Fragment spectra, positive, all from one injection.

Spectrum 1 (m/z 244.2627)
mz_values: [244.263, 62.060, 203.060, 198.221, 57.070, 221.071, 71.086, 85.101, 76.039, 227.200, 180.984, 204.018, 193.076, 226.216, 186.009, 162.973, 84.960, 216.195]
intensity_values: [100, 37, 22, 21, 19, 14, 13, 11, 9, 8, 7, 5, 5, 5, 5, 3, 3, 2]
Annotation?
Likely formula C15H33NO ([M+H]+, ion C15H34NO+). Observed at 5.5 min.
Ranked candidates for C15H33NO [M+H]+: 49% 2-(tridecan-2-ylamino)ethanol, CCCCCCCCCCCC(C)NCCO; 4% 2-tridecoxyethanamine, CCCCCCCCCCCCCOCCN; 3% 1-(tridecan-2-ylamino)ethanol, CCCCCCCCCCCC(C)NC(C)O; 44% none of these
Assigned peaks: m/z 57.070 C4H9+; m/z 62.060 C2H8NO+; m/z 71.086 C5H11+; m/z 85.101 C6H13+; m/z 198.221 C13H28N+ (C2H6O lost); m/z 244.263 precursor

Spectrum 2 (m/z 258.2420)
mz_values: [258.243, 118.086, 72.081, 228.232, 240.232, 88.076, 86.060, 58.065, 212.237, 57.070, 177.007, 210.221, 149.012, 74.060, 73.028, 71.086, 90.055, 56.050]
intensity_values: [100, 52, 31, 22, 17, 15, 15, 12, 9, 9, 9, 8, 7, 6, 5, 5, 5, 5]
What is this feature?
Ion formula C15H32NO2+; adduct and structure open. Observed at 5.6 min.
Assigned peaks: m/z 56.050 C3H6N+; m/z 57.070 C4H9+; m/z 58.065 C3H8N+; m/z 71.086 C5H11+; m/z 72.081 C4H10N+; m/z 73.028 C3H5O2+; m/z 74.060 C3H8NO+; m/z 86.060 C4H8NO+; m/z 88.076 C4H10NO+; m/z 90.055 C3H8NO2+; m/z 118.086 C5H12NO2+; m/z 210.221 C14H28N+ (CH4O2 lost); m/z 212.237 C14H30N+ (CH2O2 lost); m/z 228.232 C14H30NO+ (CH2O lost); m/z 240.232 C15H30NO+ (H2O lost); m/z 258.243 precursor

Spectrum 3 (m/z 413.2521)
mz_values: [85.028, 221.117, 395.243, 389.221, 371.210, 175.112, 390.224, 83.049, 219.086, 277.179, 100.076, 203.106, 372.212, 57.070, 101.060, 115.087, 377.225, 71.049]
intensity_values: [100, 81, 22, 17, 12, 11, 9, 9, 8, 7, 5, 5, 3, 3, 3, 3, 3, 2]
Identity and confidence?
Ion formula probably C22H37O7+. Observed at 5.6 min.
Assigned peaks: m/z 83.049 C5H7O+; m/z 85.028 C4H5O2+; m/z 175.112 C12H15O+; m/z 203.106 C13H15O2+; m/z 219.086 C9H15O6+; m/z 221.117 C13H17O3+; m/z 277.179 C17H25O3+; m/z 395.243 C22H35O6+ (H2O lost)

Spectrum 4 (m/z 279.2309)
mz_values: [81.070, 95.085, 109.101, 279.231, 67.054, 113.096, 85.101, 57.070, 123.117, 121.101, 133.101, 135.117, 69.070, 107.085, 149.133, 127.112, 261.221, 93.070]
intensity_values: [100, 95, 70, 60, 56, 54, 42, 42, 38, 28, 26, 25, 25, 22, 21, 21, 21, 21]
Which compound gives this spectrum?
Ion formula C18H31O2+; adduct and structure open. Class: Fatty Acyls. Observed at 5.7 min.
Assigned peaks: m/z 57.070 C4H9+; m/z 67.054 C5H7+; m/z 69.070 C5H9+; m/z 81.070 C6H9+; m/z 85.101 C6H13+; m/z 93.070 C7H9+; m/z 95.085 C7H11+; m/z 107.085 C8H11+; m/z 109.101 C8H13+; m/z 113.096 C7H13O+; m/z 121.101 C9H13+; m/z 123.117 C9H15+; m/z 127.112 C8H15O+; m/z 133.101 C10H13+; m/z 135.117 C10H15+; m/z 149.133 C11H17+; m/z 261.221 C18H29O+ (H2O lost); m/z 279.231 precursor

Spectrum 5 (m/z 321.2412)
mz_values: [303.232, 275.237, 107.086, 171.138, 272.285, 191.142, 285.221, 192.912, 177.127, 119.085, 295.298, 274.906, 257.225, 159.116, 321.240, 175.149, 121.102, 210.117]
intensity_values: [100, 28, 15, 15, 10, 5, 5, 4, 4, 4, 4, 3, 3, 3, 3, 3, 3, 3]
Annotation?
Likely formula C20H32O3 ([M+H]+, ion C20H33O3+). Observed at 5.9 min.
Ranked candidates for C20H32O3 [M+H]+: 16% 6-Oxocativic acid, CC1=CC(=O)C2C(C)(C)CCCC2(C)C1CCC(C)CC(=O)O; 8% 12,15-Epoxy-13,14-dimethyloctadeca-12,14,16-trienoic acid, CC=Cc1oc(CCCCCCCCCCC(=O)O)c(C)c1C; 76% none of these
Assigned peaks: m/z 107.086 C8H11+; m/z 171.138 C10H19O2+; m/z 177.127 C12H17O+; m/z 191.142 C13H19O+; m/z 275.237 C19H31O+ (CH2O2 lost); m/z 285.221 C20H29O+ (2 H2O lost); m/z 303.232 C20H31O2+ (H2O lost); m/z 321.240 precursor

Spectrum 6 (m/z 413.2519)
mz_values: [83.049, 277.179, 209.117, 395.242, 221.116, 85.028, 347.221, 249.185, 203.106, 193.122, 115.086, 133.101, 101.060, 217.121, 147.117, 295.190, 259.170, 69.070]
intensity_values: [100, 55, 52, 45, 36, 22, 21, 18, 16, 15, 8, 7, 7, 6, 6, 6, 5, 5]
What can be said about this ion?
Ion formula C22H37O7+; adduct and structure open. Observed at 6.0 min.
Assigned peaks: m/z 69.070 C5H9+; m/z 83.049 C5H7O+; m/z 85.028 C4H5O2+; m/z 101.060 C5H9O2+; m/z 133.101 C10H13+; m/z 147.117 C11H15+; m/z 193.122 C12H17O2+; m/z 203.106 C13H15O2+; m/z 209.117 C12H17O3+; m/z 221.116 C13H17O3+; m/z 249.185 C16H25O2+; m/z 277.179 C17H25O3+; m/z 295.190 C17H27O4+; m/z 347.221 C21H31O4+ (CH6O3 lost); m/z 395.242 C22H35O6+ (H2O lost)

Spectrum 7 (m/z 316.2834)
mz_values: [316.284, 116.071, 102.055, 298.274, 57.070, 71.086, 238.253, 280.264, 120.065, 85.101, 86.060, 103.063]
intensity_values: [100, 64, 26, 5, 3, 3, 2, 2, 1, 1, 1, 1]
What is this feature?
Ion formula C18H38NO3+; adduct and structure open. Observed at 6.0 min.
Assigned peaks: m/z 57.070 C4H9+; m/z 71.086 C5H11+; m/z 102.055 C4H8NO2+; m/z 116.071 C5H10NO2+; m/z 298.274 C18H36NO2+ (H2O lost); m/z 316.284 precursor

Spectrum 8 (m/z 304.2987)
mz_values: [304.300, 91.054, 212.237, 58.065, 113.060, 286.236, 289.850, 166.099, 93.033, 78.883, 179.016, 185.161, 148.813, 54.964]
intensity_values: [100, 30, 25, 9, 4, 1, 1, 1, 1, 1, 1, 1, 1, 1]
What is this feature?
Benzododecinium, CCCCCCCCCCCC[N+](C)(C)Cc1ccccc1 or a close isomer (C21H38N, [M]+). Class: Benzene and substituted derivatives. Observed at 6.3 min.
Ranked candidates for C21H38N [M]+: 96% Benzododecinium, CCCCCCCCCCCC[N+](C)(C)Cc1ccccc1; 4% none of these
Assigned peaks: m/z 58.065 C3H8N+; m/z 91.054 C7H7+; m/z 212.237 C14H30N+ (C7H8 lost); m/z 304.300 precursor

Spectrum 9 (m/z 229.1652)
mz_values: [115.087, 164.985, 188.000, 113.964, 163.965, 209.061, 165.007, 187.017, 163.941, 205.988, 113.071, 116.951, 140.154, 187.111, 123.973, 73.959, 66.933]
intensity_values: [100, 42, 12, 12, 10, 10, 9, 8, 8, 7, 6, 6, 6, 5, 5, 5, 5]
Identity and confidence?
Ion formula C10H21N4O2+; adduct and structure open. Observed at 6.3 min.
Assigned peaks: m/z 113.071 C5H9N2O+; m/z 115.087 C5H11N2O+

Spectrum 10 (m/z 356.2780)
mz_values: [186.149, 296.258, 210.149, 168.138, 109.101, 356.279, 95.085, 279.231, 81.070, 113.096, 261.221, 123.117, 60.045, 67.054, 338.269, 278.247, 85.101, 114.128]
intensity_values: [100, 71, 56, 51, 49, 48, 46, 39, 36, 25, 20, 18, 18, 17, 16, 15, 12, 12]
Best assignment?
Ion formula C20H38NO4+; adduct and structure open. Observed at 6.6 min.
Assigned peaks: m/z 60.045 C2H6NO+; m/z 67.054 C5H7+; m/z 81.070 C6H9+; m/z 85.101 C6H13+; m/z 95.085 C7H11+; m/z 109.101 C8H13+; m/z 113.096 C7H13O+; m/z 114.128 C7H16N+; m/z 123.117 C9H15+; m/z 168.138 C10H18NO+; m/z 186.149 C10H20NO2+; m/z 210.149 C12H20NO2+; m/z 261.221 C18H29O+ (C2H9NO3 lost); m/z 278.247 C18H32NO+ (C2H6O3 lost); m/z 279.231 C18H31O2+ (C2H7NO2 lost); m/z 296.258 C18H34NO2+ (C2H4O2 lost); m/z 338.269 C20H36NO3+ (H2O lost); m/z 356.279 precursor

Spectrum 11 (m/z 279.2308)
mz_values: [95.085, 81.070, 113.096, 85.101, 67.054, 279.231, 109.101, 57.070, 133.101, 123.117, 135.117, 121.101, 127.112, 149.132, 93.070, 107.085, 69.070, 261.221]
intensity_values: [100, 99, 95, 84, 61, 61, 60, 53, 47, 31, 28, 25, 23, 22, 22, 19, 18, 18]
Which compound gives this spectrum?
Ion formula C18H31O2+; adduct and structure open. Observed at 6.6 min.
Assigned peaks: m/z 57.070 C4H9+; m/z 67.054 C5H7+; m/z 69.070 C5H9+; m/z 81.070 C6H9+; m/z 85.101 C6H13+; m/z 93.070 C7H9+; m/z 95.085 C7H11+; m/z 107.085 C8H11+; m/z 109.101 C8H13+; m/z 113.096 C7H13O+; m/z 121.101 C9H13+; m/z 123.117 C9H15+; m/z 127.112 C8H15O+; m/z 133.101 C10H13+; m/z 135.117 C10H15+; m/z 149.132 C11H17+; m/z 261.221 C18H29O+ (H2O lost); m/z 279.231 precursor

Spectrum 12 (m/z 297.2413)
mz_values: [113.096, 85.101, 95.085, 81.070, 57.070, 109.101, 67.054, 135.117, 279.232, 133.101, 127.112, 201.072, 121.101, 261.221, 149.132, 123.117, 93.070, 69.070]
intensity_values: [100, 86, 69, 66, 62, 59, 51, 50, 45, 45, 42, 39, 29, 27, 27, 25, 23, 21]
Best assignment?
Ion formula C18H33O3+; adduct and structure open. Observed at 6.6 min.
Assigned peaks: m/z 57.070 C4H9+; m/z 67.054 C5H7+; m/z 69.070 C5H9+; m/z 81.070 C6H9+; m/z 85.101 C6H13+; m/z 93.070 C7H9+; m/z 95.085 C7H11+; m/z 109.101 C8H13+; m/z 113.096 C7H13O+; m/z 121.101 C9H13+; m/z 123.117 C9H15+; m/z 127.112 C8H15O+; m/z 133.101 C10H13+; m/z 135.117 C10H15+; m/z 149.132 C11H17+; m/z 261.221 C18H29O+ (2 H2O lost); m/z 279.232 C18H31O2+ (H2O lost)

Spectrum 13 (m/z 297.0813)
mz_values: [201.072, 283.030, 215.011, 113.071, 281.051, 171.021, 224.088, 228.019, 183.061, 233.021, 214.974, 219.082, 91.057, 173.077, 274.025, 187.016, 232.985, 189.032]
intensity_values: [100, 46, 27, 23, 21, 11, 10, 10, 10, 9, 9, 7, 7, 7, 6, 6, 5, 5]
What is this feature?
No confident match or formula. Observed at 6.7 min.

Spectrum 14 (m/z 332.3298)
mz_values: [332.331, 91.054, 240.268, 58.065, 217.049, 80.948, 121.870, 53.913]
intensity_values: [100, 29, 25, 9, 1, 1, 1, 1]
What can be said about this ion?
Ion formula C23H42N+; adduct and structure open. Class: Benzene and substituted derivatives. Observed at 6.8 min.
Assigned peaks: m/z 58.065 C3H8N+; m/z 91.054 C7H7+; m/z 240.268 C16H34N+ (C7H8 lost); m/z 332.331 precursor

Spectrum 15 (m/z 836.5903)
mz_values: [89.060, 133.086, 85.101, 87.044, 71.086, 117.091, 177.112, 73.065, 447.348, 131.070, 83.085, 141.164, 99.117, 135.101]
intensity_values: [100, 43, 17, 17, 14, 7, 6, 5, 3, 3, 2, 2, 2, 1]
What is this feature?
Likely formula C40H82O16 ([M+NH4]+, ion C40H86NO16+). Class: Organooxygen compounds. Observed at 7.1 min.
Ranked candidates for C40H82O16 [M+NH4]+: 48% CCCCCCCCCCOCCOCCOCCOCCOCCOCCOCCOCCOCCOCCOCCOCCOCCOCCOCCO; 52% none of these
Assigned peaks: m/z 71.086 C5H11+; m/z 73.065 C4H9O+; m/z 85.101 C6H13+; m/z 87.044 C4H7O2+; m/z 89.060 C4H9O2+; m/z 117.091 C6H13O2+; m/z 133.086 C6H13O3+; m/z 177.112 C8H17O4+

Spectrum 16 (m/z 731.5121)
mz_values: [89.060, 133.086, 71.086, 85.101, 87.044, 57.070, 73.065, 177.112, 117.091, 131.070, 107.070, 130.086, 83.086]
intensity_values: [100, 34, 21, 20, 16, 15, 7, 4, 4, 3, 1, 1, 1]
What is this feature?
Ion formula C36H75O14+; adduct and structure open. Class: Organooxygen compounds. Observed at 7.2 min.
Assigned peaks: m/z 57.070 C4H9+; m/z 71.086 C5H11+; m/z 73.065 C4H9O+; m/z 85.101 C6H13+; m/z 87.044 C4H7O2+; m/z 89.060 C4H9O2+; m/z 117.091 C6H13O2+; m/z 133.086 C6H13O3+; m/z 177.112 C8H17O4+

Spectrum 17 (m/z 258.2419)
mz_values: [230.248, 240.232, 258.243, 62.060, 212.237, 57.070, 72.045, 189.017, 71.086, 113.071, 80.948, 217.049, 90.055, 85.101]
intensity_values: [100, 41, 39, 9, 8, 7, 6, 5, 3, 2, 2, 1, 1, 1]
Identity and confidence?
Likely formula C15H31NO2 ([M+H]+, ion C15H32NO2+). Class: Carboxylic acids and derivatives. Observed at 7.2 min.
Ranked candidates for C15H31NO2 [M+H]+: 20% CCCCCCCCCCCCN(C=O)CCO (in silico); 80% none of these
Assigned peaks: m/z 57.070 C4H9+; m/z 62.060 C2H8NO+; m/z 72.045 C3H6NO+; m/z 212.237 C14H30N+ (CH2O2 lost); m/z 230.248 C14H32NO+ (CO lost); m/z 240.232 C15H30NO+ (H2O lost); m/z 258.243 precursor

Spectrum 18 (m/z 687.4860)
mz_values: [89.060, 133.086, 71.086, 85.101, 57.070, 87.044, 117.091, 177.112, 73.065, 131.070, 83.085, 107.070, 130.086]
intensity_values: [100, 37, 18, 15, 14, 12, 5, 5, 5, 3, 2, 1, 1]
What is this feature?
Ion formula C34H71O13+; adduct and structure open. Observed at 7.2 min.
Assigned peaks: m/z 57.070 C4H9+; m/z 71.086 C5H11+; m/z 73.065 C4H9O+; m/z 85.101 C6H13+; m/z 87.044 C4H7O2+; m/z 89.060 C4H9O2+; m/z 117.091 C6H13O2+; m/z 133.086 C6H13O3+; m/z 177.112 C8H17O4+

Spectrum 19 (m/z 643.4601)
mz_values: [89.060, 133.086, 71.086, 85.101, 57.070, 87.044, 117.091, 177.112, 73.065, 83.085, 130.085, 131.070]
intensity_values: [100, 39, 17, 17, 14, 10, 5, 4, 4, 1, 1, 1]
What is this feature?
Ion formula C32H67O12+; adduct and structure open. Class: Organooxygen compounds. Observed at 7.2 min.
Assigned peaks: m/z 57.070 C4H9+; m/z 71.086 C5H11+; m/z 73.065 C4H9O+; m/z 85.101 C6H13+; m/z 87.044 C4H7O2+; m/z 89.060 C4H9O2+; m/z 117.091 C6H13O2+; m/z 133.086 C6H13O3+; m/z 177.112 C8H17O4+

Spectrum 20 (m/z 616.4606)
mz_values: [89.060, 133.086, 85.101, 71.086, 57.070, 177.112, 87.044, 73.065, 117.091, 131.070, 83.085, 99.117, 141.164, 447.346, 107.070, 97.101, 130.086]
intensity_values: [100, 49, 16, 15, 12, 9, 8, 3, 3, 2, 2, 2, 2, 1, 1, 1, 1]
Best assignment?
Likely formula C30H62O11 ([M+NH4]+, ion C30H66NO11+). Class: Organooxygen compounds. Observed at 7.2 min.
Ranked candidates for C30H62O11 [M+NH4]+: 46% CCCCCCCCCCOCCOCCOCCOCCOCCOCCOCCOCCOCCOCCO; 54% none of these
Assigned peaks: m/z 57.070 C4H9+; m/z 71.086 C5H11+; m/z 85.101 C6H13+; m/z 87.044 C4H7O2+; m/z 89.060 C4H9O2+; m/z 133.086 C6H13O3+; m/z 177.112 C8H17O4+

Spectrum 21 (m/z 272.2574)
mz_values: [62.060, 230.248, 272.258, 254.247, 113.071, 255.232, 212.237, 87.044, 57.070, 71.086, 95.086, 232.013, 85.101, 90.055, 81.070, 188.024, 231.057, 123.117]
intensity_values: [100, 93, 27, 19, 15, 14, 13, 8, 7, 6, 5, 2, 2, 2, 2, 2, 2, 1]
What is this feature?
NAE 14:0, C16H33NO2, [M+H]+; N-acylethanolamine by its class-specific fragments. Branching and the place of the chain on the backbone are not determined. Observed at 7.3 min.
Assigned peaks: m/z 57.070 C4H9+; m/z 62.060 C2H8NO+; m/z 71.086 C5H11+; m/z 87.044 C4H7O2+; m/z 95.086 C7H11+; m/z 212.237 C14H30N+ (C2H4O2 lost); m/z 230.248 C14H32NO+ (C2H2O lost); m/z 254.247 C16H32NO+ (H2O lost); m/z 255.232 C16H31O2+ (NH3 lost); m/z 272.258 precursor

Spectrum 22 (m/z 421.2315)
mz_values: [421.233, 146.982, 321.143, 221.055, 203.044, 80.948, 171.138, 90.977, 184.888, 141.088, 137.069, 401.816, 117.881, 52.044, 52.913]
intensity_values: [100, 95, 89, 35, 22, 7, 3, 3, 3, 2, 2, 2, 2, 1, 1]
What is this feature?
Likely formula C18H39O7P ([M+Na]+, ion C18H39NaO7P+). Class: Organic phosphoric acids and derivatives. Observed at 7.4 min.
Ranked candidates for C18H39O7P [M+Na]+: 17% Tri(butoxyethyl)phosphate, CCCCOCCOP(=O)(OCCOCCCC)OCCOCCCC; 83% none of these
Assigned peaks: m/z 146.982 C2H5NaO4P+; m/z 203.044 C6H13NaO4P+; m/z 221.055 C6H15NaO5P+; m/z 321.143 C12H27NaO6P+; m/z 421.233 precursor

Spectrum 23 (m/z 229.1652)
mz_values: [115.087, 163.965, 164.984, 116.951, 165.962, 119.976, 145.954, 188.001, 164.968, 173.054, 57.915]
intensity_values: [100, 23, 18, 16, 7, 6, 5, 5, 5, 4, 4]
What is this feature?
Ion formula C10H21N4O2+; adduct and structure open. Observed at 7.4 min.
Assigned peaks: m/z 115.087 C5H11N2O+

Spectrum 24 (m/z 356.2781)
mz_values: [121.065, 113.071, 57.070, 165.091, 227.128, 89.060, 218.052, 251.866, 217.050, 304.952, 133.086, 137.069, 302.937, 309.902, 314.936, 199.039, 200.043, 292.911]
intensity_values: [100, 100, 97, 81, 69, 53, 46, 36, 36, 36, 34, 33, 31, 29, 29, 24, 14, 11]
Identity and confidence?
Ion formula C20H38NO4+; adduct and structure open. Observed at 7.4 min.
Assigned peaks: m/z 57.070 C4H9+; m/z 121.065 C8H9O+; m/z 165.091 C10H13O2+; m/z 227.128 C12H19O4+

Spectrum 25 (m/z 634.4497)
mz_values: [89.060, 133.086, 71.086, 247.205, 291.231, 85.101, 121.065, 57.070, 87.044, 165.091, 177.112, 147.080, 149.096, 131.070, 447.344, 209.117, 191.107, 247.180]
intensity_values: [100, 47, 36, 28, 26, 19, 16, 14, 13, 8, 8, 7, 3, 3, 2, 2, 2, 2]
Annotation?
[M+NH4]+ of Nonoxynol-9 (C33H60O10); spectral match. CCCCCCCCCc1ccc(OCCOCCOCCOCCOCCOCCOCCOCCOCCO)cc1. Belongs to Phenol ethers. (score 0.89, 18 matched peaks). Observed at 7.8 min.
Assigned peaks: m/z 57.070 C4H9+ from *CCCC; m/z 71.086 C5H11+ from *CCCCC; m/z 85.101 C6H13+ from *CCCCCC; m/z 87.044 C4H7O2+; m/z 89.060 C4H9O2+ from *CCOCCO; m/z 121.065 C8H9O+; m/z 131.070 C6H11O3+; m/z 133.086 C6H13O3+ from *CCOCCOCCO; m/z 147.080 C10H11O+; m/z 149.096 C10H13O+; m/z 165.091 C10H13O2+; m/z 177.112 C8H17O4+ from *CCOCCOCCOCCO; m/z 191.107 C12H15O2+; m/z 209.117 C12H17O3+; m/z 247.205 C17H27O+ from *CCOc1ccc(CCCCCCCCC)cc1; m/z 291.231 C19H31O2+ from *CCOCCOc1ccc(CCCCCCCCC)cc1

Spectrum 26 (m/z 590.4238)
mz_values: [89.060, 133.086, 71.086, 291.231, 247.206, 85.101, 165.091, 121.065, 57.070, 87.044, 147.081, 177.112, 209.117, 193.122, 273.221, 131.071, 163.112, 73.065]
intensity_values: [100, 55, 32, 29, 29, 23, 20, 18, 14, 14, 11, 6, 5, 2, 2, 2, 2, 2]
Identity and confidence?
Likely formula C31H56O9 ([M+NH4]+, ion C31H60NO9+). Class: Phenol ethers. Observed at 7.8 min.
Ranked candidates for C31H56O9 [M+NH4]+: 42% CCCCCCCCCc1ccc(OCCOCCOCCOCCOCCOCCOCCOCCO)cc1; 7% CCCCCCC(C)(C)c1ccc(OCCOCCOCCOCCOCCOCCOCCOCCO)cc1; 3% CCC(C)CCC(CC)c1ccc(OCCOCCOCCOCCOCCOCCOCCOCCO)cc1; 48% none of these
Assigned peaks: m/z 57.070 C4H9+; m/z 71.086 C5H11+; m/z 85.101 C6H13+; m/z 87.044 C4H7O2+; m/z 121.065 C8H9O+; m/z 147.081 C10H11O+; m/z 165.091 C10H13O2+; m/z 209.117 C12H17O3+; m/z 247.206 C17H27O+; m/z 291.231 C19H31O2+

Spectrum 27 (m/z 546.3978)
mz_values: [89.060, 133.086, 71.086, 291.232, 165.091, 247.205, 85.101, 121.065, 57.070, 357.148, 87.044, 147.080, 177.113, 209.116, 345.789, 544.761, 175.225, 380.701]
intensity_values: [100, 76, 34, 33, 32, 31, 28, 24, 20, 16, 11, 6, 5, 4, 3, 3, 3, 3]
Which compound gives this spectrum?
Likely formula C29H52O8 ([M+NH4]+, ion C29H56NO8+). Class: Phenol ethers. Observed at 7.8 min.
Ranked candidates for C29H52O8 [M+NH4]+: 49% CCCCCCCCCc1ccc(OCCOCCOCCOCCOCCOCCOCCO)cc1; 6% CCCCCCC(C)(C)c1ccc(OCCOCCOCCOCCOCCOCCOCCO)cc1; 5% CCC(C)CCC(CC)c1ccc(OCCOCCOCCOCCOCCOCCOCCO)cc1; 3% CC(C)CCCCCCc1ccc(OCCOCCOCCOCCOCCOCCOCCO)cc1; 37% none of these
Assigned peaks: m/z 57.070 C4H9+; m/z 71.086 C5H11+; m/z 85.101 C6H13+; m/z 87.044 C4H7O2+; m/z 121.065 C8H9O+; m/z 147.080 C10H11O+; m/z 165.091 C10H13O2+; m/z 247.205 C17H27O+; m/z 291.232 C19H31O2+

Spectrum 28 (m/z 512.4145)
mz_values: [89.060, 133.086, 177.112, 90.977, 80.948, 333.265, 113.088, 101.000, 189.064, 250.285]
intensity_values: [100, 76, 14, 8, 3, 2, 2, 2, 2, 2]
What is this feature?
Likely formula C26H54O8 ([M+NH4]+, ion C26H58NO8+). Class: Organooxygen compounds. Observed at 8.0 min.
Ranked candidates for C26H54O8 [M+NH4]+: 30% Dodecylheptaglycol, CCCCCCCCCCCCOCCOCCOCCOCCOCCOCCOCCO; 5% CCCCCCCCCCC(C)OCCOCCOCCOCCOCCOCCOCCO (in silico); 65% none of these
Assigned peaks: m/z 89.060 C4H9O2+; m/z 133.086 C6H13O3+; m/z 177.112 C8H17O4+

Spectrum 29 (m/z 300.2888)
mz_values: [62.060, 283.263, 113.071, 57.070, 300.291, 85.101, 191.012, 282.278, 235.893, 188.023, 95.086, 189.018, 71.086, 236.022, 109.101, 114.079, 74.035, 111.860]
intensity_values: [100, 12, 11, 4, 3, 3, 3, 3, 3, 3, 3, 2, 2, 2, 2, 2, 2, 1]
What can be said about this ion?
Putatively Palmitoylethanolamide (C18H37NO2, [M+H]+): CCCCCCCCCCCCCCCC(=O)NCCO Chain, branch and double-bond positions are not determined. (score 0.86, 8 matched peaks). Observed at 8.1 min.
Assigned peaks: m/z 57.070 C4H9+; m/z 62.060 C2H8NO+; m/z 71.086 C5H11+; m/z 85.101 C6H13+; m/z 95.086 C7H11+; m/z 109.101 C8H13+; m/z 282.278 C18H36NO+ (H2O lost); m/z 283.263 C18H35O2+ (NH3 lost); m/z 300.291 precursor

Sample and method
Mass spectrometer: Q Exactive
Method: LC-MS/MS, Q Exactive, DDA
Run type: blank
Title: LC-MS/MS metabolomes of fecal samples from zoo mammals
